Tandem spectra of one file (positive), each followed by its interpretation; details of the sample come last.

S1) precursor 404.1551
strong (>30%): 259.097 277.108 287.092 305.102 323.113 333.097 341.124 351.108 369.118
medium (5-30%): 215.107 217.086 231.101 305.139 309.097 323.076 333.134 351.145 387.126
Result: C17H26NO10+; most likely C17H22O10 as [M+NH4]+. No structure assigned. Elutes at 178 s.
Assigned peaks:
  215.107: C14H15O2+
  217.086: C13H13O3+
  259.097: C15H15O4+
  277.108: C15H17O5+
  287.092: C16H15O5+
  305.102: C16H17O6+ (CH9NO4 lost)
  309.097: C15H17O7+ (C2H9NO3 lost)
  323.113: C16H19O7+ (CH7NO3 lost)
  333.097: C17H17O7+ (H9NO3 lost)
  341.124: C16H21O8+ (CH5NO2 lost)
  351.108: C17H19O8+ (2 H2O + NH3 lost)
  369.118: C17H21O9+ (H2O + NH3 lost)

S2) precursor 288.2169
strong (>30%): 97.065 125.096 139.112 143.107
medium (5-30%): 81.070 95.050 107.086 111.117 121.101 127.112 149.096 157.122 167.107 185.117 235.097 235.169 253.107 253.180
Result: C15H30NO4+; most likely C15H26O4 as [M+NH4]+. No structure assigned. Elutes at 183 s.
Assigned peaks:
  81.070: C6H9+
  95.050: C6H7O+
  97.065: C6H9O+
  107.086: C8H11+
  111.117: C8H15+
  125.096: C8H13O+
  127.112: C8H15O+
  139.112: C9H15O+
  143.107: C8H15O2+
  149.096: C10H13O+
  157.122: C9H17O2+
  185.117: C10H17O3+
  235.169: C15H23O2+ (2 H2O + NH3 lost)

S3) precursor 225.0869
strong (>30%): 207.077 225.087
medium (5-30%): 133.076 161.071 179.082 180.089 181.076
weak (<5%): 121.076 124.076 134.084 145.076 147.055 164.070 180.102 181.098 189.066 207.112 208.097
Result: C10H13N2O4+; most likely C10H12N2O4 as [M+H]+. No structure assigned. Elutes at 184 s.
Structure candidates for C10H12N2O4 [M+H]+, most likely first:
  3-[5-(2-carboxyethyl)pyrazin-2-yl]propanoic acid, O=C(O)CCc1cnc(CCC(=O)O)cn1 (0.23)
  not listed (0.77)
Assigned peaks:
  133.076: C8H9N2+ (C2H4O4 lost)
  145.076: C9H9N2+ (CH4O4 lost)
  147.055: C8H7N2O+ (C2H6O3 lost)
  161.071: C9H9N2O+ (CH2O2 + H2O lost)
  164.070: C9H10NO2+ (CH3NO2 lost)
  179.082: C9H11N2O2+ (CH2O2 lost)
  180.089: C9H12N2O2+•
  189.066: C10H9N2O2+ (2 H2O lost)
  207.077: C10H11N2O3+ (H2O lost)
  225.087: precursor

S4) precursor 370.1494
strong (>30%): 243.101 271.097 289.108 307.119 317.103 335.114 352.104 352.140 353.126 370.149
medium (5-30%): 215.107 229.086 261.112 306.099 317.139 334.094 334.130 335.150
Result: The ion is C17H24NO8+. Elutes at 189 s.
Assigned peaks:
  215.107: C14H15O2+
  229.086: C14H13O3+
  243.101: C15H15O3+
  261.112: C15H17O4+
  271.097: C16H15O4+ (CH9NO4 lost)
  289.108: C16H17O5+ (CH7NO3 lost)
  306.099: C15H16NO6+ (C2H8O2 lost)
  307.119: C16H19O6+ (CH5NO2 lost)
  317.103: C17H17O6+ (2 H2O + NH3 lost)
  334.130: C17H20NO6+ (2 H2O lost)
  335.114: C17H19O7+ (H2O + NH3 lost)
  352.140: C17H22NO7+ (H2O lost)
  370.149: precursor

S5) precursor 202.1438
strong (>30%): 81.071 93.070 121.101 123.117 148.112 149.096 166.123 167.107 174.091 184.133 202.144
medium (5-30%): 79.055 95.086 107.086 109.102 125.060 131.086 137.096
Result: C10H20NO3+; most likely C10H19NO3 as [M+H]+. No structure assigned. Elutes at 190 s.
Assigned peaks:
  79.055: C6H7+
  81.071: C6H9+
  93.070: C7H9+
  95.086: C7H11+
  107.086: C8H11+ (C2H9NO3 lost)
  109.102: C8H13+ (C2H7NO3 lost)
  123.117: C9H15+ (CH5NO3 lost)
  125.060: C7H9O2+ (C3H11NO lost)
  131.086: C10H11+ (H9NO3 lost)
  137.096: C9H13O+ (CH7NO2 lost)
  148.112: C10H14N+ (3 H2O lost)
  149.096: C10H13O+ (2 H2O + NH3 lost)
  166.123: C10H16NO+ (2 H2O lost)
  167.107: C10H15O2+ (H2O + NH3 lost)
  184.133: C10H18NO2+ (H2O lost)
  202.144: precursor

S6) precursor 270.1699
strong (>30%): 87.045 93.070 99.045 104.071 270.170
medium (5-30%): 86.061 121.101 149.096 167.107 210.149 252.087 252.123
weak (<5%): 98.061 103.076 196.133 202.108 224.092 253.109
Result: The ion is C14H24NO4+. Elutes at 194 s.
Assigned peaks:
  86.061: C4H8NO+
  87.045: C4H7O2+
  93.070: C7H9+
  98.061: C5H8NO+
  99.045: C5H7O2+
  103.076: C5H11O2+
  104.071: C4H10NO2+
  149.096: C10H13O+
  167.107: C10H15O2+
  196.133: C11H18NO2+ (C3H6O2 lost)
  202.108: C9H16NO4+ (C5H8 lost)
  210.149: C12H20NO2+ (C2H4O2 lost)
  270.170: precursor

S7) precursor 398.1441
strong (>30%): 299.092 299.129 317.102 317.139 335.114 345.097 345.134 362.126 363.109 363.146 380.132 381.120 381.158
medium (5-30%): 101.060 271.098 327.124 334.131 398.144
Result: The ion is C18H24NO9+. Elutes at 195 s.
Assigned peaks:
  101.060: C5H9O2+
  271.098: C16H15O4+
  299.092: C17H15O5+ (CH9NO4 lost)
  317.102: C17H17O6+ (CH7NO3 lost)
  335.114: C17H19O7+ (CH5NO2 lost)
  362.126: C18H20NO7+ (2 H2O lost)
  363.109: C18H19O8+ (H2O + NH3 lost)
  381.120: C18H21O9+ (NH3 lost)
  398.144: precursor

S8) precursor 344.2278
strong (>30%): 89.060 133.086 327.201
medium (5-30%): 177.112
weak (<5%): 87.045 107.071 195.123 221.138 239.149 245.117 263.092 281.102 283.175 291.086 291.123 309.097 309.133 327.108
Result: heptaethylene glycol, OCCOCCOCCOCCOCCOCCOCCO; C14H30O8, [M+NH4]+. No standard was run. Elutes at 196 s.
Structure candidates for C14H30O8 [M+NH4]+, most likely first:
  heptaethylene glycol, OCCOCCOCCOCCOCCOCCOCCO (0.95)
  not listed (0.05)
Assigned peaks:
  89.060: C4H9O2+ from *CCOCCO
  177.112: C8H17O4+ from *CCOCCOCCOCCO

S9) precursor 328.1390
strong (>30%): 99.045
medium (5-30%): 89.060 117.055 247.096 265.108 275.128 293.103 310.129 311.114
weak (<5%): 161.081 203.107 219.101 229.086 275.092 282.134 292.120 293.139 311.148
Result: C15H22NO7+; most likely C15H18O7 as [M+NH4]+. No structure assigned. Elutes at 202 s.
Assigned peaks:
  89.060: C4H9O2+
  99.045: C5H7O2+
  117.055: C5H9O3+
  161.081: C7H13O4+
  265.108: C14H17O5+ (CH5NO2 lost)
  275.092: C15H15O5+ (2 H2O + NH3 lost)
  293.103: C15H17O6+ (H2O + NH3 lost)
  310.129: C15H20NO6+ (H2O lost)
  311.114: C15H19O7+ (NH3 lost)

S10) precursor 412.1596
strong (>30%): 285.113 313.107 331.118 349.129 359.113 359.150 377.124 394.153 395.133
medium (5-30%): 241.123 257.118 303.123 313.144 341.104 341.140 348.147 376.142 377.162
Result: C19H26NO9+; most likely C19H22O9 as [M+NH4]+. No structure assigned. Elutes at 204 s.
Assigned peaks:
  241.123: C16H17O2+
  257.118: C16H17O3+
  285.113: C17H17O4+
  303.123: C17H19O5+
  331.118: C18H19O6+ (CH7NO3 lost)
  341.104: C19H17O6+ (H9NO3 lost)
  349.129: C18H21O7+ (CH5NO2 lost)
  359.113: C19H19O7+ (2 H2O + NH3 lost)
  377.124: C19H21O8+ (H2O + NH3 lost)

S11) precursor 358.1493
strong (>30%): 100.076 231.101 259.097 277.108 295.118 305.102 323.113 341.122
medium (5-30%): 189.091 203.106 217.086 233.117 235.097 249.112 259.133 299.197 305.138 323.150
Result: The ion is C16H24NO8+. Elutes at 205 s.
Assigned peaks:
  189.091: C12H13O2+
  203.106: C13H15O2+
  217.086: C13H13O3+
  233.117: C14H17O3+
  235.097: C13H15O4+
  259.097: C15H15O4+ (CH9NO4 lost)
  277.108: C15H17O5+ (CH7NO3 lost)
  295.118: C15H19O6+ (CH5NO2 lost)
  305.102: C16H17O6+ (2 H2O + NH3 lost)
  323.113: C16H19O7+ (H2O + NH3 lost)

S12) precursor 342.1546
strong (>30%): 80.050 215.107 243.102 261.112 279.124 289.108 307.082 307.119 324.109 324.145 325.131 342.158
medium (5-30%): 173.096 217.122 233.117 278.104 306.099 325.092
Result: The ion is C16H24NO7+. Elutes at 210 s.
Assigned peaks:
  215.107: C14H15O2+
  233.117: C14H17O3+
  243.102: C15H15O3+ (CH9NO4 lost)
  279.124: C15H19O5+ (CH5NO2 lost)
  289.108: C16H17O5+ (2 H2O + NH3 lost)
  307.119: C16H19O6+ (H2O + NH3 lost)
  324.145: C16H22NO6+ (H2O lost)
  342.158: precursor

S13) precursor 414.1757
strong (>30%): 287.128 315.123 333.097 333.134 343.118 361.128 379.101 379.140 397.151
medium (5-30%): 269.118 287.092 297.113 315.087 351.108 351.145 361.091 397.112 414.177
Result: C19H28NO9+; most likely C19H24O9 as [M+NH4]+. No structure assigned. Elutes at 213 s.
Assigned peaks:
  269.118: C17H17O3+
  287.092: C16H15O5+
  287.128: C17H19O4+
  297.113: C18H17O4+
  315.087: C17H15O6+ (C2H13NO3 lost)
  315.123: C18H19O5+ (CH9NO4 lost)
  333.134: C18H21O6+ (CH7NO3 lost)
  343.118: C19H19O6+ (H9NO3 lost)
  351.108: C17H19O8+ (C2H9NO lost)
  351.145: C18H23O7+ (CH5NO2 lost)
  379.140: C19H23O8+ (H2O + NH3 lost)
  397.151: C19H25O9+ (NH3 lost)
  414.177: precursor

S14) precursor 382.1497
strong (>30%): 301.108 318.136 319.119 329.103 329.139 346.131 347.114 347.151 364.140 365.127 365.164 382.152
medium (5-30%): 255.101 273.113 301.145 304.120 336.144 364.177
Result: The ion is C18H24NO8+. Elutes at 214 s.
Assigned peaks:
  273.113: C16H17O4+
  301.108: C17H17O5+ (CH7NO3 lost)
  304.120: C16H18NO5+ (C2H6O3 lost)
  319.119: C17H19O6+ (CH5NO2 lost)
  329.103: C18H17O6+ (2 H2O + NH3 lost)
  336.144: C17H22NO6+ (CH2O2 lost)
  347.114: C18H19O7+ (H2O + NH3 lost)
  364.140: C18H22NO7+ (H2O lost)
  382.152: precursor

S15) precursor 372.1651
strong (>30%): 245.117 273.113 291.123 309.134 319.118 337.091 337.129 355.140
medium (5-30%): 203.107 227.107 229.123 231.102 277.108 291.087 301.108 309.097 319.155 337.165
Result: C17H26NO8+; most likely C17H22O8 as [M+NH4]+. No structure assigned. Elutes at 225 s.
Assigned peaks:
  203.107: C13H15O2+
  227.107: C15H15O2+
  229.123: C15H17O2+
  231.102: C14H15O3+
  245.117: C15H17O3+
  273.113: C16H17O4+ (CH9NO4 lost)
  277.108: C15H17O5+ (C2H9NO3 lost)
  291.087: C15H15O6+ (C2H11NO2 lost)
  291.123: C16H19O5+ (CH7NO3 lost)
  301.108: C17H17O5+ (H9NO3 lost)
  309.097: C15H17O7+ (C2H9NO lost)
  309.134: C16H21O6+ (CH5NO2 lost)
  319.118: C17H19O6+ (2 H2O + NH3 lost)
  337.129: C17H21O7+ (H2O + NH3 lost)
  355.140: C17H23O8+ (NH3 lost)

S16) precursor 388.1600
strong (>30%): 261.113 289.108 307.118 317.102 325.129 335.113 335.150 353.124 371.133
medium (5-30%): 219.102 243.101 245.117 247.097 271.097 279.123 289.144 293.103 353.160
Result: C17H26NO9+; most likely C17H22O9 as [M+NH4]+. No structure assigned. Class: Prenol lipids. Elutes at 228 s.
Assigned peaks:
  219.102: C13H15O3+
  245.117: C15H17O3+
  247.097: C14H15O4+
  261.113: C15H17O4+
  271.097: C16H15O4+
  279.123: C15H19O5+
  289.108: C16H17O5+ (CH9NO4 lost)
  293.103: C15H17O6+ (C2H9NO3 lost)
  307.118: C16H19O6+ (CH7NO3 lost)
  317.102: C17H17O6+ (H9NO3 lost)
  325.129: C16H21O7+ (CH5NO2 lost)
  353.124: C17H21O8+ (H2O + NH3 lost)

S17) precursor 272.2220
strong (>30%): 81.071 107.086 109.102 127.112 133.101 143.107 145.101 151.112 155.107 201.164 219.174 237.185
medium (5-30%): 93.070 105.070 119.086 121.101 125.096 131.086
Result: C15H30NO3+; most likely C15H26O3 as [M+NH4]+. No structure assigned. Elutes at 230 s.
Assigned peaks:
  81.071: C6H9+
  93.070: C7H9+
  105.070: C8H9+
  107.086: C8H11+
  109.102: C8H13+
  119.086: C9H11+
  125.096: C8H13O+
  127.112: C8H15O+
  131.086: C10H11+
  143.107: C8H15O2+
  155.107: C9H15O2+
  201.164: C15H21+ (H9NO3 lost)
  219.174: C15H23O+ (2 H2O + NH3 lost)
  237.185: C15H25O2+ (H2O + NH3 lost)

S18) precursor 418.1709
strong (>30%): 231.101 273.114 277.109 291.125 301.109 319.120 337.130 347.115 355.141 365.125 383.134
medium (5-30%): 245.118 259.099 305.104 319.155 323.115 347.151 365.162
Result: C18H28NO10+; most likely C18H24O10 as [M+NH4]+. No structure assigned. Elutes at 232 s.
Assigned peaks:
  245.118: C15H17O3+
  273.114: C16H17O4+
  277.109: C15H17O5+
  291.125: C16H19O5+
  301.109: C17H17O5+
  305.104: C16H17O6+
  319.120: C17H19O6+ (CH9NO4 lost)
  337.130: C17H21O7+ (CH7NO3 lost)
  347.115: C18H19O7+ (H9NO3 lost)
  355.141: C17H23O8+ (CH5NO2 lost)
  365.125: C18H21O8+ (2 H2O + NH3 lost)

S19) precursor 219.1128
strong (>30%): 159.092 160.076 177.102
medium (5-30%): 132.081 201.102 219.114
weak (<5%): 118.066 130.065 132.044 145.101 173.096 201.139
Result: C12H15N2O2+; most likely C12H14N2O2 as [M+H]+. No structure assigned. Elutes at 236 s.
Structure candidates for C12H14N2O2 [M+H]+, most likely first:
  N-Acetylserotonin, CC(=O)NCCc1c[nH]c2ccc(O)cc12 (0.11)
  3a-acetoxyl-1,2,3,3a,8,8a-hexahydropyrrolo-[2,3-b]indol, CC(=O)OC12CCNC1Nc1ccccc12 (0.03)
  not listed (0.86)
Assigned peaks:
  132.081: C9H10N+ (C3H5NO2 lost)
  159.092: C10H11N2+ (C2H4O2 lost)
  160.076: C10H10NO+ (C2H5NO lost)
  177.102: C10H13N2O+ (C2H2O lost)
  201.102: C12H13N2O+ (H2O lost)
  219.114: precursor

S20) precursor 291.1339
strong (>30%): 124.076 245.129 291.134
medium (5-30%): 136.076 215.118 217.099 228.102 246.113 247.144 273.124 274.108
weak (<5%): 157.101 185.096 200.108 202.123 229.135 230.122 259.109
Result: The ion is C15H19N2O4+. Elutes at 239 s.
Assigned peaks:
  124.076: C7H10NO+
  136.076: C8H10NO+
  157.101: C12H13+
  185.096: C13H13O+
  200.108: C13H14NO+ (C2H5NO3 lost)
  202.123: C13H16NO+ (C2H3NO3 lost)
  215.118: C13H15N2O+ (C2H4O3 lost)
  228.102: C14H14NO2+ (CH5NO2 lost)
  229.135: C14H17N2O+ (CH2O3 lost)
  245.129: C14H17N2O2+ (CH2O2 lost)
  246.113: C14H16NO3+ (CH3NO lost)
  247.144: C14H19N2O2+ (CO2 lost)
  259.109: C14H15N2O3+ (CH4O lost)
  273.124: C15H17N2O3+ (H2O lost)
  274.108: C15H16NO4+ (NH3 lost)
  291.134: precursor

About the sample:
Source given for the study: environmental samples
MS platform: Q Exactive
Preparation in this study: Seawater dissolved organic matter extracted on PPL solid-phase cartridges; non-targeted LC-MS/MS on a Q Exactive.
Extract: PPL solid-phase extraction
Setting: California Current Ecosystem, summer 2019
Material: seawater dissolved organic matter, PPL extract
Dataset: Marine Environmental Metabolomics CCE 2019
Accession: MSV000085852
